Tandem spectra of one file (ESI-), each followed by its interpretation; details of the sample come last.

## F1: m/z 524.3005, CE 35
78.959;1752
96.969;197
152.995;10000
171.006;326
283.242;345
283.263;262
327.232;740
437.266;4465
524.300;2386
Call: C24H48NO9P, seen as [M-H]-: LPS 18:0. Class: lysophosphatidylserine. Retention time: 10.1 min.
Assigned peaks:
524.300 C24H47NO9P- precursor
437.266 C21H42O7P- (loss of C3H5NO2)
283.263 C18H35O2-
171.006 C3H8O6P-
152.995 C3H6O5P-
78.959 O3P-

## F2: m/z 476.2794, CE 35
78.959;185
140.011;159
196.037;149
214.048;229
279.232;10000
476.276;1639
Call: Lipid: LPE 18:2 (C23H44NO7P, [M-H]-). The chain is known only by its carbons and double bonds. Retention time: 10.1 min.
Assigned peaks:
476.276 C23H43NO7P- precursor
279.232 C18H31O2-

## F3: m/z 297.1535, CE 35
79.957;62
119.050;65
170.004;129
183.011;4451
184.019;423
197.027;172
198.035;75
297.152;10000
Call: Composition C16H25O3S-; not identified further. Likely class: Benzene and substituted derivatives. Retention time: 10.1 min.
Assigned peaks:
297.152 C16H25O3S- precursor
183.011 C8H7O3S-

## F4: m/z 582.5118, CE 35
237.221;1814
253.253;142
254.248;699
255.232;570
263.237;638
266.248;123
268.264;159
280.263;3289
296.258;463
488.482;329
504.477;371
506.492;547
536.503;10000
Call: Composition C35H68NO5-; not identified further. Likely class: Sphingolipids. Retention time: 10.1 min.
Assigned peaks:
536.503 C34H66NO3- (loss of CH2O2)
506.492 C33H64NO2- (loss of C2H4O3)
296.258 C18H34NO2-
280.263 C18H34NO-
263.237 C18H31O-
255.232 C16H31O2-
254.248 C16H32NO-
237.221 C16H29O-

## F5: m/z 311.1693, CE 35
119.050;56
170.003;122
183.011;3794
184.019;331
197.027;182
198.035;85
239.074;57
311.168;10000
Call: Composition C17H27O3S-; not identified further. Likely class: Benzene and substituted derivatives. Retention time: 10.2 min.
Assigned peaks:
311.168 C17H27O3S- precursor
197.027 C9H9O3S-
183.011 C8H7O3S-

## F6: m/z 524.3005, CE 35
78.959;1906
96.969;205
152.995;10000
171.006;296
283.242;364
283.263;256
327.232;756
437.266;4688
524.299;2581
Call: [M-H]- of LPS 18:0, C24H48NO9P; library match, given at the level the spectrum supports. The spectrum gives chain length, not branching or attachment site. Belongs to lysophosphatidylserine. Retention time: 10.2 min.
Assigned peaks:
524.299 C24H47NO9P- precursor
437.266 C21H42O7P- (loss of C3H5NO2)
283.263 C18H35O2-
171.006 C3H8O6P-
152.995 C3H6O5P-
78.959 O3P-

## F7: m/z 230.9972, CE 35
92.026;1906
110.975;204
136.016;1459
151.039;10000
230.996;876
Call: Ion C8H7O6S-, likely [M-H]- of C8H8O6S; structure open. Retention time: 10.2 min.
Ranked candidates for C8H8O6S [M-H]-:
methyl-4-hydroxybenzoate O-sulfate, COC(=O)c1ccc(OS(=O)(=O)O)cc1 0.49
Vanillin-4-sulfate, COc1cc(C=O)ccc1OS(=O)(=O)O 0.04
COC(=O)c1cccc(OS(=O)(=O)O)c1 (in silico) 0.03
something else 0.44
Assigned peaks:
230.996 C8H7O6S- precursor
151.039 C8H7O3- (loss of SO3)
136.016 C7H4O3-•
92.026 C6H4O-•

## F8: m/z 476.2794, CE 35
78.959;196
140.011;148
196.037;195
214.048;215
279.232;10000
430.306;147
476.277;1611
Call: Level 3: LPE 18:2 | C23H44NO7P | [M-H]-. Double-bond position and branching are not determined. Retention time: 10.2 min.
Assigned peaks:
476.277 C23H43NO7P- precursor
279.232 C18H31O2-

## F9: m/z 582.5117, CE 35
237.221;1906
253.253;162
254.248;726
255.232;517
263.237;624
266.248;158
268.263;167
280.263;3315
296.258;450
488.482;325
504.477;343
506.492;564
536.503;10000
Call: Composition C35H68NO5-; not identified further. Likely class: Sphingolipids. Retention time: 10.2 min.
Assigned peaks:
536.503 C34H66NO3- (loss of CH2O2)
506.492 C33H64NO2- (loss of C2H4O3)
296.258 C18H34NO2-
280.263 C18H34NO-
263.237 C18H31O-
255.232 C16H31O2-
254.248 C16H32NO-
237.221 C16H29O-

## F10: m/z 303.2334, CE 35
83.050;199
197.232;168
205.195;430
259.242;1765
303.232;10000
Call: Composition C20H31O2-; not identified further. Likely class: Fatty Acyls. Possibly formed in the source. Retention time: 10.2 min.
Assigned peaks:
303.232 C20H31O2- precursor
259.242 C19H31- (loss of CO2)
205.195 C15H25- (loss of C5H6O2)
83.050 C5H7O-

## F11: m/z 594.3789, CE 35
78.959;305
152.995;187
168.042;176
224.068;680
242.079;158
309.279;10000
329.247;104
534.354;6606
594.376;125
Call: Fragments are those of a lysophosphatidylcholine. Mass fits LPC 20:1, C28H56NO7P, as [M+HCOO]-. The chain is known only by its carbons and double bonds. Retention time: 10.2 min.
Assigned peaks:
594.376 C29H57NO9P- precursor
534.354 C27H53NO7P- (loss of C2H4O2)
309.279 C20H37O2-
224.068 C7H15NO5P-

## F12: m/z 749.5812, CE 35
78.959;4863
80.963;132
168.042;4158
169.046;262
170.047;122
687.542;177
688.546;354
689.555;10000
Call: [M+HCOO]- of SM 34:0;O2, C39H81N2O6P (rule-based lipid annotation). Only the total of carbons and double bonds is known. Retention time: 10.2 min.
Assigned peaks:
689.555 C38H78N2O6P- (loss of C2H4O2)
168.042 C4H11NO4P-
78.959 O3P-

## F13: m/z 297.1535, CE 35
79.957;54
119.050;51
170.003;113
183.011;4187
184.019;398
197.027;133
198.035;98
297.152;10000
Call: Ion C16H25O3S-, likely [M-H]- of C16H26O3S; structure open. Likely class: Benzene and substituted derivatives. Retention time: 10.3 min.
Ranked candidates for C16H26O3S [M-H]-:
4-decan-3-ylbenzenesulfonic acid, CCCCCCCC(CC)c1ccc(S(=O)(=O)O)cc1 0.19
4-decan-2-ylbenzenesulfonic acid, CCCCCCCCC(C)c1ccc(S(=O)(=O)O)cc1 0.07
4-decylbenzenesulfonic acid, CCCCCCCCCCc1ccc(S(=O)(=O)O)cc1 0.05
4-decan-5-ylbenzenesulfonic acid, CCCCCC(CCCC)c1ccc(S(=O)(=O)O)cc1 0.04
C10-LAS, CCCCCCC(CCC)c1ccc(S(=O)(=O)O)cc1 0.04
something else 0.61
Assigned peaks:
297.152 C16H25O3S- precursor
183.011 C8H7O3S-

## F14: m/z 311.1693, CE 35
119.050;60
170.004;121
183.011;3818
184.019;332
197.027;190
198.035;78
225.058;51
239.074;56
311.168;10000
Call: Composition C17H27O3S-; not identified further. Likely class: Benzene and substituted derivatives. Retention time: 10.3 min.
Assigned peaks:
311.168 C17H27O3S- precursor
197.027 C9H9O3S-
183.011 C8H7O3S-

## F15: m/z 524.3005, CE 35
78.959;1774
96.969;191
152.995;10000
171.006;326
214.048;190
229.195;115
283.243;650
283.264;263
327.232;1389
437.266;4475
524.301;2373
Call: [M-H]- of LPS 18:0, C24H48NO9P; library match, given at the level the spectrum supports. The spectrum gives chain length, not branching or attachment site. Belongs to lysophosphatidylserine. Retention time: 10.3 min.
Assigned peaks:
524.301 C24H47NO9P- precursor
437.266 C21H42O7P- (loss of C3H5NO2)
283.264 C18H35O2-
171.006 C3H8O6P-
152.995 C3H6O5P-
78.959 O3P-

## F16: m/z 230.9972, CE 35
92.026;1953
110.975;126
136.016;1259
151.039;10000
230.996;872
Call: Ion C8H7O6S-, likely [M-H]- of C8H8O6S; structure open. Retention time: 10.3 min.
Ranked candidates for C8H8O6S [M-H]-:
methyl-4-hydroxybenzoate O-sulfate, COC(=O)c1ccc(OS(=O)(=O)O)cc1 0.49
Vanillin-4-sulfate, COc1cc(C=O)ccc1OS(=O)(=O)O 0.04
COC(=O)c1cccc(OS(=O)(=O)O)c1 (in silico) 0.03
something else 0.44
Assigned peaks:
230.996 C8H7O6S- precursor
151.039 C8H7O3- (loss of SO3)
136.016 C7H4O3-•
92.026 C6H4O-•

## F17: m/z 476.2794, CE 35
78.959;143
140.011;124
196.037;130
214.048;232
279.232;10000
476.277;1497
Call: [M-H]- of LPE 18:2, C23H44NO7P (rule-based lipid annotation). Retention time: 10.3 min.
Assigned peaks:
476.277 C23H43NO7P- precursor
279.232 C18H31O2-

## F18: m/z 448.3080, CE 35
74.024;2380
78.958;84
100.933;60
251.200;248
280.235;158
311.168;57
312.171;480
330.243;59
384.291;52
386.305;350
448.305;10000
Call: Glycoursodeoxycholic acid, CC(CCC(=O)NCC(=O)O)C1CCC2C3C(O)CC4CC(O)CCC4(C)C3CCC12C or a close isomer (C26H43NO5, [M-H]-). Likely class: Steroids and steroid derivatives. Retention time: 10.3 min.
Ranked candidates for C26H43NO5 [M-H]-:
glycodeoxycholic acid, CC(CCC(=O)NCC(=O)O)C1CCC2C3CCC4CC(O)CCC4(C)C3CC(O)C12C 0.26
Glycohyodeoxycholic acid, CC(CCC(=O)NCC(=O)O)C1CCC2C3CC(O)C4CC(O)CCC4(C)C3CCC12C 0.17
Glycoursodeoxycholic acid, CC(CCC(=O)NCC(=O)O)C1CCC2C3C(O)CC4CC(O)CCC4(C)C3CCC12C 0.11
something else 0.46
Assigned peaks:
448.305 C26H42NO5- precursor
386.305 C25H40NO2- (loss of CH2O3)
251.200 C16H27O2-
74.024 C2H4NO2-

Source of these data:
Organism or sample type: Homo sapiens
Instrument: Thermo Fusion Tribrid Orbitrap
Preparation in this study: Biopsies (~5 mg) homogenised in 80% methanol, centrifuged, dried, reconstituted in 15% acetonitrile; reversed-phase UPLC CSH C18 on Orbitrap Fusion Tribrid, untargeted LC-MS.
Run details: clinical group: ulcerative colitis; material: colon biopsy; treatment: before FMT-AID; factor: Pre-FMT; chromatography: Reversed phase; ACQUITY UPLC CSH C18 (100 x 1 mm, 1.7 um)
Study: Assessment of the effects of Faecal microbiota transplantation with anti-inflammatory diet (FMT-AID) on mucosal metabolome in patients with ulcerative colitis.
